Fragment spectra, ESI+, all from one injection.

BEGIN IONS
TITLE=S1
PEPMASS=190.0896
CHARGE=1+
58.9958 20 C2H3S+ loss of C6H13NO2
69.0706 25 C5H9+ loss of C3H7NO2S
86.0969 100 C5H12N+ loss of C3H4O2S
86.9904 17 C3H3OS+ loss of C5H13NO
101.0423 63 C5H9S+ loss of C3H7NO2
105.0007 18 C3H5O2S+ loss of C5H11N
107.0857 16 C8H11+ loss of H5NO2S
121.1013 16
135.1167 46
144.0840 30 C7H14NS+ loss of CH2O2
149.0232 19
167.0552 14
173.0629 97 C8H13O2S+ loss of NH3
190.0893 62 C8H16NO2S+ (precursor)
END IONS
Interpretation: C8H16NO2S+; most likely C8H15NO2S as [M+H]+. No structure assigned. Estimated probability 0.99. Elutes at 2.2 min. CE 30.
Possible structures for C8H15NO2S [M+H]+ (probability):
- 2-butyl-1,3-thiazolidine-4-carboxylic acid, CCCCC1NC(C(=O)O)CS1: 10%
- something else: 90%

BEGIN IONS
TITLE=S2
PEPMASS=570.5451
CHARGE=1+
60.0452 58 C2H6NO+
81.0705 24 C6H9+
83.0861 18 C6H11+
95.0859 28 C7H11+
97.1015 19 C7H13+
266.2838 61 C18H36N+
268.2629 21 C17H34NO+
284.2943 100 C18H38NO+
285.2976 22
326.3046 17 C20H40NO2+
534.5224 41
535.5255 17
552.5327 86
553.5357 39
END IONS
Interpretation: C35H72NO4+; most likely C35H71NO4 as [M+H]+. No structure assigned. Class: Sphingolipids. Estimated probability 0.98. Elutes at 2.2 min. CE 30.

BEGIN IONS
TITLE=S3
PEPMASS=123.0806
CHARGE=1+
67.0550 7 C5H7+ loss of C3H4O
76.0948 9
79.0548 5 C6H7+ loss of C2H4O
81.0704 31 C6H9+ loss of C2H2O
82.0737 2
91.0546 7 C7H7+ loss of CH4O
93.0703 31 C7H9+ loss of CH2O
94.0736 6
95.0495 3 C6H7O+ loss of C2H4
95.0859 11 C7H11+ loss of CO
105.0701 5 C8H9+ loss of H2O
121.0649 8
121.1013 8
123.0805 100 C8H11O+ (precursor)
END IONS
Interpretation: C8H11O+; most likely C8H10O as [M+H]+. No structure assigned. Estimated probability 0.97. Elutes at 2.2 min. CE 30.

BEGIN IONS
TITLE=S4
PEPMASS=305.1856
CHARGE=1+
122.0965 1
124.0757 1
167.0343 1
180.1016 100 C10H14NO2+ loss of C7H11NO
181.1050 15
182.1173 8 C10H16NO2+ loss of C7H9NO
247.1800 2
END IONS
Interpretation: Formula only (level 4): C17H24N2O3, [M+H]+. Elutes at 2.2 min. CE 30.

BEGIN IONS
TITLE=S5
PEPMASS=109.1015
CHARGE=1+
55.0551 7 C4H7+ loss of C4H6
65.0394 2
67.0550 76 C5H7+ loss of C3H6
68.0583 5
69.0706 4 C5H9+ loss of C3H4
79.0548 12 C6H7+ loss of C2H6
81.0704 32 C6H9+ loss of C2H4
82.0738 3
91.0547 5
91.0579 2
105.0702 3
107.0494 3
107.0858 11
109.1014 100 C8H13+ (precursor)
END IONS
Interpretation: Composition C8H13+; not identified further. May be an in-source fragment. Estimated probability 1.00. Elutes at 2.2 min. CE 30.

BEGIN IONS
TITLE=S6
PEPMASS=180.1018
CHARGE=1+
120.0808 5 C8H10N+ loss of C2H4O2
121.0886 2 C8H11N+•
121.1012 1 C9H13+ loss of CHNO2
123.0804 1 C8H11O+ loss of C2H3NO
138.0912 1 C8H12NO+ loss of C2H2O
162.0912 3 C10H12NO+ loss of H2O
180.1016 100 C10H14NO2+ (precursor)
END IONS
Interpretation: Composition C10H14NO2+; not identified further. Class: Pyridines and derivatives. Estimated probability 1.00. Elutes at 2.2 min. CE 30.

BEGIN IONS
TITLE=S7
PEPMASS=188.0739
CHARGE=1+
58.9958 7 C2H3S+ loss of C6H11NO2
72.0815 12 C4H10N+ loss of C4H4O2S
84.0813 52 C5H10N+ loss of C3H4O2S
86.0969 25 C5H12N+ loss of C3H2O2S
86.9904 14 C3H3OS+ loss of C5H11NO
101.0423 3 C5H9S+ loss of C3H5NO2
105.0007 24 C3H5O2S+ loss of C5H9N
118.0864 7 C5H12NO2+ loss of C3H2S
132.1018 7
142.0684 41 C7H12NS+ loss of CH2O2
142.1226 4
143.0718 4
173.0629 4
188.0737 100 C8H14NO2S+ (precursor)
END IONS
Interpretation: Composition C8H14NO2S+; not identified further. Class: Carboxylic acids and derivatives. Estimated probability 1.00. Elutes at 2.2 min. CE 30.

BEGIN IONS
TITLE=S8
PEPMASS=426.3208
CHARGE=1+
69.0706 12 C5H9+
70.0658 16
72.0815 35
116.0708 14
145.1052 13
149.0960 35 C10H13O+
159.1166 19 C12H15+
165.0909 52 C10H13O2+
211.1436 18
337.2519 24 C24H33O+ loss of H11NO4
355.2624 100 C24H35O2+ loss of H9NO3
356.2657 32
373.2729 21 C24H37O3+ loss of 2 H2O + NH3
379.2615 20
END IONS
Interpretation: Composition C24H44NO5+; not identified further. Estimated probability 0.98. Elutes at 2.2 min. CE 30.

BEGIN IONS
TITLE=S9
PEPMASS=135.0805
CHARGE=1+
53.0395 15 C4H5+ loss of C5H6O
73.0655 8
88.0672 8
91.0547 11 C7H7+ loss of C2H4O
93.0703 10 C7H9+ loss of C2H2O
95.0495 55 C6H7O+ loss of C3H4
105.0450 11
105.0702 6 C8H9+ loss of CH2O
107.0494 98 C7H7O+ loss of C2H4
107.0858 22 C8H11+ loss of CO
108.0527 8
119.0856 23
133.1011 9
135.0803 100 C9H11O+ (precursor)
END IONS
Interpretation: Composition C9H11O+; not identified further. Estimated probability 1.00. Elutes at 2.3 min. CE 30.

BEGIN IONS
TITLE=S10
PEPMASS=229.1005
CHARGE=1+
70.0658 26 C4H8N+ loss of C6H9NO2S
72.0815 1
86.0969 16 C5H12N+ loss of C5H5NO2S
92.0621 5
93.0654 2
116.0707 23 C5H10NO2+ loss of C5H7NS
117.0739 1
125.0710 5 C6H9N2O+ loss of C4H8OS
153.1020 3
181.0969 100 C9H13N2O2+ loss of CH4S
182.1003 10
183.1126 1
211.1074 2
229.1001 7 C10H17N2O2S+ (precursor)
END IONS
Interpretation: C10H17N2O2S+; most likely C10H16N2O2S as [M+H]+. No structure assigned. Estimated probability 0.96. Elutes at 2.3 min. CE 30.
Possible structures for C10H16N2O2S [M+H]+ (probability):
- cyclo(methionylpropyl), CSCCC1NC(=O)C2CCCN2C1=O: 49%
- something else: 51%

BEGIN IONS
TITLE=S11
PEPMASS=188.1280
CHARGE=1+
72.0815 19 C4H10N+ loss of C5H8O3
84.0813 19 C5H10N+ loss of C4H8O3
86.0605 7 C4H8NO+ loss of C5H10O2
86.0969 60 C5H12N+ loss of C4H6O3
100.0760 7 C5H10NO+ loss of C4H8O2
102.0916 9 C5H12NO+ loss of C4H6O2
116.0708 15 C5H10NO2+ loss of C4H8O
130.0862 13 C6H12NO2+ loss of C3H6O
140.0704 16 C7H10NO2+ loss of C2H8O
142.1225 100 C8H16NO+ loss of CH2O2
143.1176 9
143.1259 10
144.1017 24 C7H14NO2+ loss of C2H4O
188.1281 9 C9H18NO3+ (precursor)
END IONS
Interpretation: C9H18NO3+; most likely C9H17NO3 as [M+H]+. No structure assigned. Class: Carboxylic acids and derivatives. Estimated probability 0.91. Elutes at 2.3 min. CE 30.
Possible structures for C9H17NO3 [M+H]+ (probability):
- 4-methyl-2-(propanoylamino)pentanoic acid, CCC(=O)NC(CC(C)C)C(=O)O: 5%
- 4-methyl-2-(2-oxopropylamino)pentanoic acid, CC(=O)CNC(CC(C)C)C(=O)O: 5%
- 3-methyl-2-(propanoylamino)pentanoic acid, CCC(=O)NC(C(=O)O)C(C)CC (in silico): 4%
- something else: 86%

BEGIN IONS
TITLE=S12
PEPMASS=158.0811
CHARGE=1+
70.0658 15 C4H8N+ loss of C3H4O3
72.0814 11 C4H10N+ loss of C3H2O3
84.0449 8 C4H6NO+ loss of C3H6O2
86.0605 6 C4H8NO+ loss of C3H4O2
86.0969 20 C5H12N+ loss of C2O3
98.0603 18 C5H8NO+ loss of C2H4O2
100.0760 9 C5H10NO+ loss of C2H2O2
112.0758 59 C6H10NO+ loss of CH2O2
114.0914 7 C6H12NO+ loss of CO2
116.0707 23 C5H10NO2+ loss of C2H2O
140.0704 6 C7H10NO2+ loss of H2O
141.0002 6
156.1379 15
158.0809 100 C7H12NO3+ (precursor)
END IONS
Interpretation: C7H12NO3+; most likely C7H11NO3 as [M+H]+. No structure assigned. Estimated probability 0.94. Elutes at 2.4 min. CE 30.

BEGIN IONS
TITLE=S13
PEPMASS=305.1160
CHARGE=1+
70.0658 4
86.0969 11 C5H12N+
100.0219 8 C4H6NS+
116.0708 4 C5H10NO2+ loss of C7H11NO3S
123.0791 7
146.0269 100 C5H8NO2S+ loss of C7H13NO3
147.0302 5
173.1557 5
180.1016 40 C10H14NO2+ loss of C2H7NO3S
181.1050 7
201.1230 5 C9H17N2O3+ loss of C3H4O2S
241.1749 4
259.1103 5
288.1836 4
END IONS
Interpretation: C12H21N2O5S+; most likely C12H20N2O5S as [M+H]+. No structure assigned. Estimated probability 0.92. Elutes at 2.4 min. CE 30.

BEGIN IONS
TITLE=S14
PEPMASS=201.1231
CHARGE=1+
70.0658 64 C4H8N+ loss of C5H9NO3
86.0969 71 C5H12N+ loss of C4H5NO3
88.0398 30 C3H6NO2+ loss of C6H11NO
125.0709 52 C6H9N2O+ loss of C3H8O2
144.1017 60 C7H14NO2+ loss of C2H3NO
153.1021 100 C8H13N2O+ loss of CH4O2
155.1176 29 C8H15N2O+ loss of CH2O2
156.0475 41
156.1379 42
173.1281 43 C8H17N2O2+ loss of CO
181.0968 58
199.1074 99
199.1791 31
201.1230 45 C9H17N2O3+ (precursor)
END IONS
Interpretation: C9H17N2O3+; most likely C9H16N2O3 as [M+H]+. No structure assigned. Estimated probability 0.91. Elutes at 2.4 min. CE 30.

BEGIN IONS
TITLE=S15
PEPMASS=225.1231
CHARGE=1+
70.0658 10 C4H8N+ loss of C7H9NO3
84.0449 42 C4H6NO+ loss of C7H11NO2
86.0969 100 C5H12N+ loss of C6H5NO3
92.0621 38 C7H8+•
100.0760 9 C5H10NO+ loss of C6H7NO2
120.0389 12
129.0658 11 C5H9N2O2+ loss of C6H8O
141.0656 7 C6H9N2O2+ loss of C5H8O
148.0699 7
181.0968 9 C9H13N2O2+ loss of C2H4O
197.1282 36 C10H17N2O2+ loss of CO
208.1270 8
209.0917 21 C10H13N2O3+ loss of CH4
225.1229 14 C11H17N2O3+ (precursor)
END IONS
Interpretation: Composition C11H17N2O3+; not identified further. Estimated probability 0.99. Elutes at 2.4 min. CE 30.

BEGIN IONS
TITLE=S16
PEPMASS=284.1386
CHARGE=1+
70.0659 8 C4H8N+
110.0715 19 C5H8N3+ loss of C11H10O2
116.0893 7
117.0926 12
119.0493 11 C8H7O+ loss of C8H11N3O
128.1158 7
130.0651 100 C9H8N+ loss of C7H10N2O2
131.0684 10
166.0609 8 C7H8N3O2+ loss of C9H10
170.0598 8 C11H8NO+ loss of C5H10N2O
171.1569 14
212.1180 9 C13H14N3+ loss of C3H4O2
257.1393 9
284.1387 8 C16H18N3O2+ (precursor)
END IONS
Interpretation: [M+H]+ of C16H17N3O2: cyclo(L-Trp-L-Pro), O=C1NC(Cc2c[nH]c3ccccc23)C(=O)N2CCCC12, or an isomer much like it. Estimated probability 0.94. Elutes at 2.4 min. CE 30.
Possible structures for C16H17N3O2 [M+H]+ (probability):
- cyclo(L-Trp-L-Pro), O=C1NC(Cc2c[nH]c3ccccc23)C(=O)N2CCCC12: 94%
- something else: 6%

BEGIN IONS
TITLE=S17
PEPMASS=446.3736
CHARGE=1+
69.0706 7 C5H9+
70.0659 7 C4H8N+
72.0815 8 C4H10N+
83.0861 6 C6H11+
84.0813 5 C5H10N+
129.1023 10 C6H13N2O+
151.0753 6 C9H11O2+
164.0831 18 C10H12O2+•
165.0909 100 C10H13O2+
166.0939 9
205.1222 8 C13H17O2+
212.0948 18
428.3642 66 C27H46N3O+ loss of H2O
429.3677 25
END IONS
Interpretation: Formula C27H47N3O2 ([M+H]+), rings plus double bonds: 6. No structure assigned. Elutes at 2.4 min. CE 30.

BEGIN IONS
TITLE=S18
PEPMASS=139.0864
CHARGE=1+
55.0187 4 C3H3O+ loss of C4H8N2
70.0658 8 C4H8N+ loss of C3H3NO
73.0291 3
93.0703 5
98.0604 5 C5H8NO+ loss of C2H3N
109.0762 8 C6H9N2+ loss of CH2O
111.0919 4 C6H11N2+ loss of CO
112.0759 12 C6H10NO+ loss of HCN
121.0397 6
121.0761 39 C7H9N2+ loss of H2O
122.0795 3
123.0553 5 C6H7N2O+ loss of CH4
137.0708 4
139.0865 100 C7H11N2O+ (precursor)
END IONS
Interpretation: Composition C7H11N2O+; not identified further. Estimated probability 0.98. Elutes at 2.5 min. CE 30.

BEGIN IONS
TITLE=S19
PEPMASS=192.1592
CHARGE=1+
59.0500 2 C3H7O+ loss of C6H15NO2
81.0704 1 C6H9+ loss of C3H13NO3
86.0605 1
98.0968 9 C6H12N+ loss of C3H10O3
114.0915 1 C6H12NO+ loss of C3H10O2
116.1071 5 C6H14NO+ loss of C3H8O2
138.1276 1 C9H16N+ loss of 3 H2O
144.1018 1
146.0270 1
156.1382 13 C9H18NO+ loss of 2 H2O
157.1414 2
174.1487 58 C9H20NO2+ loss of H2O
175.1521 5
192.1593 100 C9H22NO3+ (precursor)
END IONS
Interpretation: Level 2: Triisopropanolamine | C9H21NO3 | [M+H]+ | CC(O)CN(CC(C)O)CC(C)O. Elutes at 2.5 min. CE 30.

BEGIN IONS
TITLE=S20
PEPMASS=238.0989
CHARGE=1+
70.0659 19 C4H8N+ loss of C9H9ClO
110.0715 13
125.0153 65 C7H6Cl+ chlorobenzyl
166.0610 11
167.1178 11
179.0620 68 C11H12Cl+ loss of C2H5NO
195.1126 37
207.0569 84 C12H12ClO+ loss of CH5N
208.0604 11
209.0541 9
220.0885 74 C13H15ClN+ loss of H2O
221.0921 12
236.1225 41
238.0990 100 C13H17ClNO+ (precursor)
END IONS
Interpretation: Ketamine, CNC1(c2ccccc2Cl)CCCCC1=O; C13H16ClNO, [M+H]+. No standard was run. Estimated probability 0.95. Elutes at 2.5 min. CE 30.
Possible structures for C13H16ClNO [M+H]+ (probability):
- Ketamine, CNC1(c2ccccc2Cl)CCCCC1=O: 95%
- something else: 5%

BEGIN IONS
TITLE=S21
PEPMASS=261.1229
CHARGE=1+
70.0659 100 C4H8N+ pyrrolinium (proline/pyrrolidine immonium)
71.0692 4
98.0605 7 C5H8NO+ loss of C9H9NO2
107.0494 24 C7H7O+ hydroxybenzyl
113.0711 2 C5H9N2O+ loss of C9H8O2
115.0867 2
136.0756 87 C8H10NO+ tyrosine immonium
137.0789 8
147.0440 6 C9H7O2+ loss of C5H10N2O
154.0736 5
155.0814 22 C7H11N2O2+ from *C1N=C(O)C2CCCN2C1=O
188.1070 2 C12H14NO+ loss of C2H3NO2
233.1282 12 C13H17N2O2+ loss of CO
261.1230 92 C14H17N2O3+ (precursor)
END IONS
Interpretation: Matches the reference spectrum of cyclo(tyrosyl-prolyl). Formula C14H16N2O3, ion [M+H]+, structure O=C1C(Cc2ccc(O)cc2)N=C(O)C2CCCN12. Elutes at 2.5 min. CE 30.

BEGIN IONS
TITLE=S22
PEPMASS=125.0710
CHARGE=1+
70.0659 18 C4H8N+ loss of C2HNO
81.0453 10 C4H5N2+ loss of C2H4O
81.0704 5
82.0657 5 C5H8N+ loss of HNCO
83.0609 6 C4H7N2+ loss of C2H2O
84.0449 5 C4H6NO+ loss of C2H3N
84.0813 5
95.0608 5 C5H7N2+ loss of CH2O
97.0764 13 C5H9N2+ loss of CO
98.0604 7 C5H8NO+ loss of HCN
107.0607 7 C6H7N2+ loss of H2O
123.0554 13
123.0804 6
125.0710 100 C6H9N2O+ (precursor)
END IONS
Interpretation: Tentative composition C6H9N2O+. Estimated probability 0.86. Elutes at 2.6 min. CE 30.
Possible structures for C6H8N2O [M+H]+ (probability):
- Cn1cnc(CC=O)c1: 14%
- 3,5-dimethyl-1H-pyridazin-6-one, Cc1cc(C)c(=O)[nH]n1: 3%
- something else: 83%

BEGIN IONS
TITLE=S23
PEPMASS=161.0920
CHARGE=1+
70.0659 30 C4H8N+ loss of C2H5NO3
72.0815 57 C4H10N+ loss of C2H3NO3
84.0450 50 C4H6NO+ loss of C2H7NO2
100.0759 28 C5H10NO+ loss of CH3NO2
102.0553 37 C4H8NO2+ loss of C2H5NO
103.0853 29
114.0374 34
115.0866 31 C5H11N2O+ loss of CH2O2
115.1126 60
116.0530 63
116.0708 44 C5H10NO2+ loss of CH3NO
120.0657 34 C4H10NO3+ loss of C2H3N
144.0655 100 C6H10NO3+ loss of NH3
144.1022 30
END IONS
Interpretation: Composition C6H13N2O3+; not identified further. Estimated probability 0.96. Elutes at 2.6 min. CE 30.

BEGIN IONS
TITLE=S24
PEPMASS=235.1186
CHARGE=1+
70.0659 6 C4H8N+ pyrrolinium (proline/pyrrolidine immonium)
82.0529 1
110.0715 10 C5H8N3+ histidine immonium
138.0661 2 C6H8N3O+ loss of C5H7NO
162.1024 3 C9H12N3+ loss of C2H3NO2
166.0610 5 C7H8N3O2+ loss of C4H7N
190.0979 1 C10H12N3O+ loss of CH3NO
207.1238 4 C10H15N4O+ loss of CO
217.1080 1 C11H13N4O+ loss of H2O
235.1186 100 C11H15N4O2+ (precursor)
END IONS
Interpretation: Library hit: Cyclo(his-pro); C11H14N4O2; [M+H]+; O=C1NC(Cc2cnc[nH]2)C(=O)N2CCCC12. Elutes at 2.6 min. CE 30.

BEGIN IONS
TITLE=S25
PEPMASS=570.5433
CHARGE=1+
57.0708 20 C4H9+
60.0453 52 C2H6NO+
81.0705 22 C6H9+
83.0861 22 C6H11+
95.0860 38 C7H11+
97.1016 21 C7H13+
212.0952 24
266.2839 66 C18H36N+
268.2631 24 C17H34NO+
284.2945 100 C18H38NO+
285.2978 24
534.5231 44 C35H68NO2+ loss of 2 H2O
552.5332 85
553.5361 34
END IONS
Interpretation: C35H72NO4+; most likely C35H71NO4 as [M+H]+. No structure assigned. Estimated probability 0.97. Elutes at 2.6 min. CE 30.

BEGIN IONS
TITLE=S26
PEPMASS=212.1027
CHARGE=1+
70.0659 24 C4H8N+ loss of C5H6N2O3
86.0969 17 C5H12N+ loss of C4H2N2O3
90.0918 2
98.0604 3
125.0710 15 C6H9N2O+ loss of C3H5NO2
141.0003 6
141.1021 5 C7H13N2O+ loss of C2HNO2
153.0657 17 C7H9N2O2+ loss of C2H5NO
158.0270 3
183.1491 9
195.0762 100 C9H11N2O3+ loss of NH3
195.1120 2
196.0797 10
197.0919 2
END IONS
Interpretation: C9H14N3O3+; most likely C9H13N3O3 as [M+H]+. No structure assigned. Estimated probability 0.90. Elutes at 2.6 min. CE 30.
Possible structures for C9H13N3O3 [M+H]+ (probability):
- NC(=O)CC1NC(=O)C2CCCN2C1=O (in silico): 15%
- something else: 85%

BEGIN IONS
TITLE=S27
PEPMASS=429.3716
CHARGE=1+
57.0707 5 C4H9+
71.0863 5 C5H11+
91.0578 3
129.1022 4
149.0961 4 C10H13O+
151.0752 4 C9H11O2+
163.1115 5 C11H15O+
164.0831 21 C10H12O2+•
165.0909 100 C10H13O2+
166.0939 8
177.0908 4
191.1064 4
205.1220 13 C13H17O2+
429.3718 11 C29H49O2+ (precursor)
END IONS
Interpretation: Composition C29H49O2+; not identified further. Class: Prenol lipids. Estimated probability 0.98. Elutes at 2.7 min. CE 30.
Possible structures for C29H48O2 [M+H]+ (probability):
- Cc1c(C)c2c(c(C)c1O)CCC(C)(C=CCC(C)CCCC(C)CCCC(C)C)O2: 26%
- something else: 74%

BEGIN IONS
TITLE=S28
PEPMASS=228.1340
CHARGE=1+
70.0658 3
92.0621 1
125.0710 3
141.1021 6 C7H13N2O+ loss of C3H5NO2
153.1021 2
169.0970 5 C8H13N2O2+ loss of C2H5NO
181.0969 100 C9H13N2O2+ loss of CH5NO
182.1003 5
183.0914 1
209.0919 1
211.1075 14 C10H15N2O3+ loss of NH3
212.1109 2
END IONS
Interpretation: C10H18N3O3+; most likely C10H14N2O3 as [M+NH4]+. No structure assigned. Estimated probability 0.88. Elutes at 2.9 min. CE 30.

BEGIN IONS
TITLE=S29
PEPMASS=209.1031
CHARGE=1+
70.0658 22 C4H8N+ loss of C5H5N3O2
86.0969 5
87.0445 4 C4H7O2+ loss of C5H6N4
110.0715 20 C5H8N3+ loss of C4H5NO2
136.0868 14 C7H10N3+ loss of C2H3NO2
141.1021 7 C7H13N2O+ loss of C2N2O
146.1175 7
164.0816 6 C8H10N3O+ loss of CH3NO
166.0610 13 C7H8N3O2+ loss of C2H5N
169.0970 5 C8H13N2O2+ loss of CN2
181.0969 9
181.1081 26 C8H13N4O+ loss of CO
192.0766 8 C9H10N3O2+ loss of NH3
209.1030 100 C9H13N4O2+ (precursor)
END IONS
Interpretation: Composition C9H13N4O2+; not identified further. Estimated probability 0.99. Elutes at 2.9 min. CE 30.

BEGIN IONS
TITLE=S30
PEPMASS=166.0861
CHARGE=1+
81.0452 2
103.0545 1 C8H7+ loss of CH5NO2
107.0495 1 C7H7O+ loss of C2H5NO
120.0809 100 C8H10N+ loss of CH2O2
121.0842 9
122.0713 6
131.0491 4 C9H7O+ loss of H2O + NH3
139.0977 13
146.0712 1
149.0596 2 C9H9O2+ loss of NH3
166.0861 8 C9H12NO2+ (precursor)
END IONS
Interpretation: Putatively Phenylalanine (C9H11NO2, [M+H]+): NC(Cc1ccccc1)C(=O)O. Elutes at 2.9 min. CE 30.

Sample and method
Organism or sample type: Mus musculus gut microbiota
Mass spectrometer: Thermo Q Exactive Orbitrap
Study design: Fecal microbiota from mice were cultured anaerobically with 13C-labelled inulin or 13C-cellulose to trace fiber-derived metabolites. The design pairs each mouse sample across the two fibers, and the culture medium was analysed by stable isotope-resolved metabolomics.
Material: culture medium of fecal microbiota
Treatment: 13C-inulin
Dose: 4 g/L
Time: 24 h
Method: HILIC positive mode
Title: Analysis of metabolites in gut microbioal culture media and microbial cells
